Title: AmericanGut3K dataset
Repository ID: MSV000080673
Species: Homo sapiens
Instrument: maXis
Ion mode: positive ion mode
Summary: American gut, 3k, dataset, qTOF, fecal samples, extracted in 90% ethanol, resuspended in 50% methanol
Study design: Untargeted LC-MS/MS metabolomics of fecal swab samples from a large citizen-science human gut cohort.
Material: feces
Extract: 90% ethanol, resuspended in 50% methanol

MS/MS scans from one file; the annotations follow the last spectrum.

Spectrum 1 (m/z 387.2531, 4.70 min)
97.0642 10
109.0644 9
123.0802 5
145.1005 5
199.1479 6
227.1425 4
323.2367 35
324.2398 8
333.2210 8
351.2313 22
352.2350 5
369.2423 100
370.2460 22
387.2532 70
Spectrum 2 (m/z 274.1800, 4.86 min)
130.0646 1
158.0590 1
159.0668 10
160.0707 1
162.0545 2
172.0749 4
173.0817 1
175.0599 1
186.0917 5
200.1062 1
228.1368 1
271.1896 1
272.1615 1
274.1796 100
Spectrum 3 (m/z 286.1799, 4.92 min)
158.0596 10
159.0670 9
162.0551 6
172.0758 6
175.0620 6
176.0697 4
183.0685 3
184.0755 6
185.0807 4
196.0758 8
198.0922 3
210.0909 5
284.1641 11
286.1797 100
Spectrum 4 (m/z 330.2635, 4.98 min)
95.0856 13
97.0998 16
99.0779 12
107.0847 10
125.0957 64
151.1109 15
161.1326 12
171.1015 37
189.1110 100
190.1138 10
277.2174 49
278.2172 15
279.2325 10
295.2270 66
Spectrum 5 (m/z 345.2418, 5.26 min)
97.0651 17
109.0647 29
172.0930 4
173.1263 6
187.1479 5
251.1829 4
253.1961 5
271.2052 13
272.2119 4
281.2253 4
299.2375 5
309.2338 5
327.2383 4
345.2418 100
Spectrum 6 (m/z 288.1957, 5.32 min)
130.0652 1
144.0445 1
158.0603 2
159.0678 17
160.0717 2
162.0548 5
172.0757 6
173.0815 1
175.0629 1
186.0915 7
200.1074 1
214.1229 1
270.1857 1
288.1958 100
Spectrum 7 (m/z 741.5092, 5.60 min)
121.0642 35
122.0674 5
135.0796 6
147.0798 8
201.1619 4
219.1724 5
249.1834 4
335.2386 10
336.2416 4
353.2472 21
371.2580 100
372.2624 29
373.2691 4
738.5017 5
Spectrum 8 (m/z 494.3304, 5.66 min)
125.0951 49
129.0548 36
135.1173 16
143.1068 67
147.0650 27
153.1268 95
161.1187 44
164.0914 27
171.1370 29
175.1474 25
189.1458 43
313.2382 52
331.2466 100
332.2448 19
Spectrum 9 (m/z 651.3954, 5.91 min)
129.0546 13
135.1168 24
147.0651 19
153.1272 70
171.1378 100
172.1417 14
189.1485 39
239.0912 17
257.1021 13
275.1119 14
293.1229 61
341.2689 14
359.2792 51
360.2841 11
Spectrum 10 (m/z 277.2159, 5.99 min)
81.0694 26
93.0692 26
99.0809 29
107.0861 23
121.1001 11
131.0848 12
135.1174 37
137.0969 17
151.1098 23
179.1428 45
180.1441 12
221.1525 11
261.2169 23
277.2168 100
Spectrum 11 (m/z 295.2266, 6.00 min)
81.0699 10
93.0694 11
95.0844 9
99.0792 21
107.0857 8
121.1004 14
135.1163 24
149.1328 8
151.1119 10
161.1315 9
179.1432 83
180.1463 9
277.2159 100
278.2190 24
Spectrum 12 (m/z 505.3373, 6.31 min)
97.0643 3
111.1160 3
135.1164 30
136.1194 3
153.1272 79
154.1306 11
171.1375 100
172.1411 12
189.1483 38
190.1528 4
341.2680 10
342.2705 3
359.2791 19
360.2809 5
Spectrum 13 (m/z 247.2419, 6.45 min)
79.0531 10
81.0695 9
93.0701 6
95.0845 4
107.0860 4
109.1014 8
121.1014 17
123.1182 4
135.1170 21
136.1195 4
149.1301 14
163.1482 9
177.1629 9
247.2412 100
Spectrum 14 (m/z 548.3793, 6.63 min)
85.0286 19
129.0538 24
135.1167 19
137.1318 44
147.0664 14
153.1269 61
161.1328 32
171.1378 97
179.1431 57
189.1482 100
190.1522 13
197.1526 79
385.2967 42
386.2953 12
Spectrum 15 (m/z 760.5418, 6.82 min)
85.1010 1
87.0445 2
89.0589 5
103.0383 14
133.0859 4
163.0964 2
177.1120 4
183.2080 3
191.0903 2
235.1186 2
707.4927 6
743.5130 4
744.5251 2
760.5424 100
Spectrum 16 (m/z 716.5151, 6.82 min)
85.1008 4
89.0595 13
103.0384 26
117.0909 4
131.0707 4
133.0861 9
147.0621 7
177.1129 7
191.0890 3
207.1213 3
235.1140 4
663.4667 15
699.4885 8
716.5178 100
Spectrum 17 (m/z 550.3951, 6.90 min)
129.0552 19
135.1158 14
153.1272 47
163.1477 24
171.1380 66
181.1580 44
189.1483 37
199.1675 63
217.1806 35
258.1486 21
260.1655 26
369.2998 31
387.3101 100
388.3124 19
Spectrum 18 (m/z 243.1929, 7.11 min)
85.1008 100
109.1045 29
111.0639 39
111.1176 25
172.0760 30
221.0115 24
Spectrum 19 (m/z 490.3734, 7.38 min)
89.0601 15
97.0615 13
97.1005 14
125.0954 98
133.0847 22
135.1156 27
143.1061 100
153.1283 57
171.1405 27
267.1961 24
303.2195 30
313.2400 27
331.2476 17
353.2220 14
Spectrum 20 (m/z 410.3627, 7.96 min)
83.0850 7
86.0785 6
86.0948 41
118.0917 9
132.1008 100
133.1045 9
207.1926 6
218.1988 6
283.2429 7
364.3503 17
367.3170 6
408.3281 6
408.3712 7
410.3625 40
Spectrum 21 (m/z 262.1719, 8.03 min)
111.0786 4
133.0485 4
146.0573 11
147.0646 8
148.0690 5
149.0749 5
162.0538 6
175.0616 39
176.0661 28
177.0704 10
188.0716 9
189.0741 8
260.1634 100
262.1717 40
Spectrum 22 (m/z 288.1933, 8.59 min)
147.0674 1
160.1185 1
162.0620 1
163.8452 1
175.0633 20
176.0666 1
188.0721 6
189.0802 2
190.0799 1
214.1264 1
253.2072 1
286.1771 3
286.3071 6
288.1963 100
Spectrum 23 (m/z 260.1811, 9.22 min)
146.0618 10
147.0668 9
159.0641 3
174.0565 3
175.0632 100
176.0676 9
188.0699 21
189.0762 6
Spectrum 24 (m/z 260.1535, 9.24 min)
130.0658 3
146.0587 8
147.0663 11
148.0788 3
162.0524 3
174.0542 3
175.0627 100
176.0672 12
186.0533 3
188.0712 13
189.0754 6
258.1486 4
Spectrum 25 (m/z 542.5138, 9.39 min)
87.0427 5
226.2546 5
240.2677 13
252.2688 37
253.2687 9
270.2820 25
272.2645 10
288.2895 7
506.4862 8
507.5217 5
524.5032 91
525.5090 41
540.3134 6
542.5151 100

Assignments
1 (387.2531): Ion formula C24H35O4+; adduct and structure open. Class: Steroids and steroid derivatives. Estimated probability 1.00.
Fragment ions: 97.0642 = C6H9O+; 109.0644 = C7H9O+; 123.0802 = C8H11O+; 145.1005 = C11H13+; 199.1479 = C15H19+ (C9H16O4 lost); 227.1425 = C16H19O+ (C8H16O3 lost); 323.2367 = C23H31O+ (CH2O2 + H2O lost); 333.2210 = C24H29O+ (3 H2O lost); 351.2313 = C24H31O2+ (2 H2O lost); 369.2423 = C24H33O3+ (H2O lost); 387.2532 = precursor
2 (274.1800): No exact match. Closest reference: 2-Nonylquinolin-4(1h)-One, CCCCCCCCCc1cc(=O)c2ccccc2[nH]1 ([M+H]+ 272.2009), shifted by +1.9793 (+O -CH2). Ion C17H24NO2+, neutral C17H23NO2. The link is tentative.
Fragment ions: 130.0646 = C9H8N+ (C8H16O2 lost); 158.0590 = C10H8NO+ (C7H16O lost); 159.0668 = C10H9NO+•; 162.0545 = C9H8NO2+ (C8H16 lost); 172.0749 = C11H10NO+ (C6H14O lost); 186.0917 = C12H12NO+ (C5H12O lost); 274.1796 = precursor
3 (286.1799): Level 4: C18H23NO2 | [M+H]+.
Fragment ions: 158.0596 = C10H8NO+ (C8H16O lost); 159.0670 = C10H9NO+•; 162.0551 = C9H8NO2+ (C9H16 lost); 172.0758 = C11H10NO+ (C7H14O lost); 175.0620 = C10H9NO2+•; 176.0697 = C10H10NO2+ (C8H14 lost); 183.0685 = C12H9NO+•; 184.0755 = C12H10NO+ (C6H14O lost); 286.1797 = precursor
4 (330.2635): C18H36NO4+; most likely C18H32O4 as [M+NH4]+. No structure assigned. Estimated probability 0.93.
Fragment ions: 95.0856 = C7H11+; 107.0847 = C8H11+; 125.0957 = C8H13O+; 151.1109 = C10H15O+ (C8H21NO3 lost); 161.1326 = C12H17+ (C6H19NO4 lost); 171.1015 = C9H15O3+ (C9H21NO lost); 189.1110 = C9H17O4+ (C9H19N lost); 295.2270 = C18H31O3+ (H2O + NH3 lost)
5 (345.2418): Ion formula C22H33O3+; adduct and structure open. Class: Steroids and steroid derivatives. Estimated probability 1.00.
Structure candidates for C22H32O3 [M+H]+, most likely first: Testosterone propionate, CCC(=O)OC1CCC2C3CCC4=CC(=O)CCC4(C)C3CCC12C: 0.29; 3-oxo-23,24-bisnor-4-cholenoate, CC(C(=O)O)C1CCC2C3CCC4=CC(=O)CCC4(C)C3CCC12C: 0.11; something else: 0.60
Fragment ions: 97.0651 = C6H9O+; 109.0647 = C7H9O+; 187.1479 = C14H19+ (C8H14O3 lost); 271.2052 = C19H27O+ (C3H6O2 lost); 272.2119 = C19H28O+•; 281.2253 = C21H29+ (CH2O2 + H2O lost); 299.2375 = C21H31O+ (CH2O2 lost); 345.2418 = precursor
6 (288.1957): Ion formula C18H26NO2+; adduct and structure open. Class: Quinolines and derivatives. Estimated probability 1.00.
Fragment ions: 130.0652 = C9H8N+ (C9H18O2 lost); 158.0603 = C10H8NO+ (C8H18O lost); 159.0678 = C10H9NO+•; 162.0548 = C9H8NO2+ (C9H18 lost); 172.0757 = C11H10NO+ (C7H16O lost); 186.0915 = C12H12NO+ (C6H14O lost); 200.1074 = C13H14NO+ (C5H12O lost); 214.1229 = C14H16NO+ (C4H10O lost); 270.1857 = C18H24NO+ (H2O lost); 288.1958 = precursor
7 (741.5092): Ion formula C48H69O6+; adduct and structure open. Class: Steroids and steroid derivatives.
Fragment ions: 121.0642 = C8H9O+; 135.0796 = C9H11O+; 147.0798 = C10H11O+; 249.1834 = C16H25O2+; 353.2472 = C24H33O2+; 371.2580 = C24H35O3+
8 (494.3304): Ion formula C24H48NO9+; adduct and structure open.
Fragment ions: 125.0951 = C8H13O+; 129.0548 = C6H9O3+; 135.1173 = C10H15+; 143.1068 = C8H15O2+; 147.0650 = C6H11O4+; 153.1268 = C10H17O+; 161.1187 = C11H15N+•; 164.0914 = C6H14NO4+; 171.1370 = C10H19O2+; 175.1474 = C13H19+; 313.2382 = C21H31NO+•; 331.2466 = C18H35O5+ (C6H13NO4 lost)
9 (651.3954): C32H59O13+; most likely C32H58O13 as [M+H]+. No structure assigned. Class: Fatty Acyls. Estimated probability 0.99.
Structure candidates for C32H58O13 [M+H]+, most likely first: Rha-Rha-C10-C10, CCCCCCCC(CC(=O)O)OC(=O)CC(CCCCCCC)OC1OC(C)C(O)C(O)C1OC1OC(C)C(O)C(O)C1O: 0.49; CCCCCCCC(CC(=O)O)OC(=O)CC(CCCCCCC)OC1OC(C)C(O)C(OC2OC(C)C(O)C(O)C2O)C1O: 0.08; something else: 0.43
Fragment ions: 129.0546 = C6H9O3+; 135.1168 = C10H15+; 147.0651 = C6H11O4+; 153.1272 = C10H17O+; 171.1378 = C10H19O2+; 189.1485 = C10H21O3+; 239.0912 = C12H15O5+; 257.1021 = C12H17O6+; 275.1119 = C12H19O7+; 293.1229 = C12H21O8+; 341.2689 = C20H37O4+; 359.2792 = C20H39O5+
10 (277.2159): Ion formula C18H29O2+; adduct and structure open. Possibly formed in the source. Estimated probability 1.00.
Fragment ions: 81.0694 = C6H9+ (C12H20O2 lost); 93.0692 = C7H9+ (C11H20O2 lost); 99.0809 = C6H11O+ (C12H18O lost); 107.0861 = C8H11+ (C10H18O2 lost); 121.1001 = C9H13+ (C9H16O2 lost); 131.0848 = C10H11+ (C8H18O2 lost); 135.1174 = C10H15+ (C8H14O2 lost); 179.1428 = C12H19O+ (C6H10O lost); 221.1525 = C14H21O2+ (C4H8 lost); 277.2168 = precursor
11 (295.2266): Lipid FA 18:3;O (C18H30O3, [M+H]+), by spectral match. Class: fatty acid.
Fragment ions: 81.0699 = C6H9+; 93.0694 = C7H9+; 95.0844 = C7H11+; 99.0792 = C6H11O+ (C12H20O2 lost); 107.0857 = C8H11+ (C10H20O3 lost); 121.1004 = C9H13+ (C9H18O3 lost); 135.1163 = C10H15+ (C8H16O3 lost); 149.1328 = C11H17+ (C7H14O3 lost); 151.1119 = C10H15O+ (C8H16O2 lost); 161.1315 = C12H17+ (C6H14O3 lost); 179.1432 = C12H19O+ (C6H12O2 lost); 277.2159 = C18H29O2+ (H2O lost)
12 (505.3373): Neutral formula C26H48O9 ([M+H]+); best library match Rha-C10-C10, SMILES CCCCCCCC(CC(=O)O)OC(=O)CC(CCCCCCC)OC1OC(C)C(O)C(O)C1O. No standard was run, so an isomer is possible. (Lipids and lipid-like molecules / Fatty Acyls).
Fragment ions: 97.0643 = C6H9O+; 111.1160 = C8H15+; 135.1164 = C10H15+; 153.1272 = C10H17O+; 171.1375 = C10H19O2+; 189.1483 = C10H21O3+; 341.2680 = C20H37O4+ (C6H12O5 lost); 359.2791 = C20H39O5+ (C6H10O4 lost)
13 (247.2419): Ion formula C18H31+; adduct and structure open.
Fragment ions: 79.0531 = C6H7+ (C12H24 lost); 81.0695 = C6H9+ (C12H22 lost); 93.0701 = C7H9+ (C11H22 lost); 95.0845 = C7H11+ (C11H20 lost); 107.0860 = C8H11+ (C10H20 lost); 109.1014 = C8H13+ (C10H18 lost); 121.1014 = C9H13+ (C9H18 lost); 135.1170 = C10H15+ (C8H16 lost); 163.1482 = C12H19+ (C6H12 lost); 177.1629 = C13H21+ (C5H10 lost); 247.2412 = precursor
14 (548.3793): Ion formula C28H54NO9+; adduct and structure open. Class: Fatty Acyls. Estimated probability 1.00.
Fragment ions: 85.0286 = C4H5O2+; 129.0538 = C6H9O3+; 135.1167 = C10H15+; 137.1318 = C10H17+; 153.1269 = C10H17O+; 161.1328 = C12H17+; 171.1378 = C10H19O2+; 179.1431 = C12H19O+; 189.1482 = C10H21O3+; 197.1526 = C12H21O2+; 385.2967 = C25H39NO2+•
15 (760.5418): C37H78NO14+; most likely C37H74O14 as [M+NH4]+. No structure assigned. Class: Carboxylic acids and derivatives. Estimated probability 0.95.
Structure candidates for C37H74O14 [M+NH4]+, most likely first: CCCCCCCCCCCCCOCCOCCOCCOCCOCCOCCOCCOCCOCCOCCOCCOCC(=O)O: 0.49; something else: 0.51
Fragment ions: 85.1010 = C6H13+; 87.0445 = C4H7O2+; 89.0589 = C4H9O2+; 103.0383 = C4H7O3+; 133.0859 = C6H13O3+; 163.0964 = C7H15O4+; 177.1120 = C8H17O4+; 191.0903 = C8H15O5+; 707.4927 = C37H71O12+ (2 H2O + NH3 lost); 743.5130 = C37H75O14+ (NH3 lost); 760.5424 = precursor
16 (716.5151): C35H74NO13+; most likely C35H70O13 as [M+NH4]+. No structure assigned. Class: Carboxylic acids and derivatives. Estimated probability 0.93.
Structure candidates for C35H70O13 [M+NH4]+, most likely first: CCCCCCCCCCCCCOCCOCCOCCOCCOCCOCCOCCOCCOCCOCCOCC(=O)O: 0.49; something else: 0.51
Fragment ions: 85.1008 = C6H13+; 89.0595 = C4H9O2+; 103.0384 = C4H7O3+; 117.0909 = C6H13O2+; 131.0707 = C6H11O3+; 133.0861 = C6H13O3+; 207.1213 = C9H19O5+; 663.4667 = C35H67O11+ (2 H2O + NH3 lost); 699.4885 = C35H71O13+ (NH3 lost); 716.5178 = precursor
17 (550.3951): Ion formula C28H56NO9+; adduct and structure open. Class: Fatty Acyls.
Fragment ions: 129.0552 = C6H9O3+; 135.1158 = C10H15+; 153.1272 = C10H17O+; 163.1477 = C12H19+; 171.1380 = C10H19O2+; 181.1580 = C12H21O+; 189.1483 = C10H21O3+; 258.1486 = C16H20NO2+; 369.2998 = C22H41O4+ (C6H15NO5 lost); 387.3101 = C22H43O5+ (C6H13NO4 lost)
18 (243.1929): Unknown.
19 (490.3734): Ion formula C26H52NO7+; adduct and structure open. Estimated probability 0.94.
Fragment ions: 97.1005 = C7H13+; 125.0954 = C8H13O+; 135.1156 = C10H15+; 143.1061 = C8H15O2+; 331.2476 = C18H35O5+ (C8H17NO2 lost)
20 (410.3627): C25H48NO3+; most likely C25H47NO3 as [M+H]+. No structure assigned. Class: Carboxylic acids and derivatives. Estimated probability 0.99.
Fragment ions: 83.0850 = C6H11+; 132.1008 = C6H14NO2+; 410.3625 = precursor
21 (262.1719): No annotation.
22 (288.1933): Unknown.
23 (260.1811): No annotation.
24 (260.1535): Unassigned.
25 (542.5138): C33H68NO4+; most likely C33H67NO4 as [M+H]+. No structure assigned. Class: Sphingolipids.
Fragment ions: 240.2677 = C16H34N+; 252.2688 = C17H34N+; 288.2895 = C17H38NO2+; 524.5032 = C33H66NO3+ (H2O lost); 542.5151 = precursor
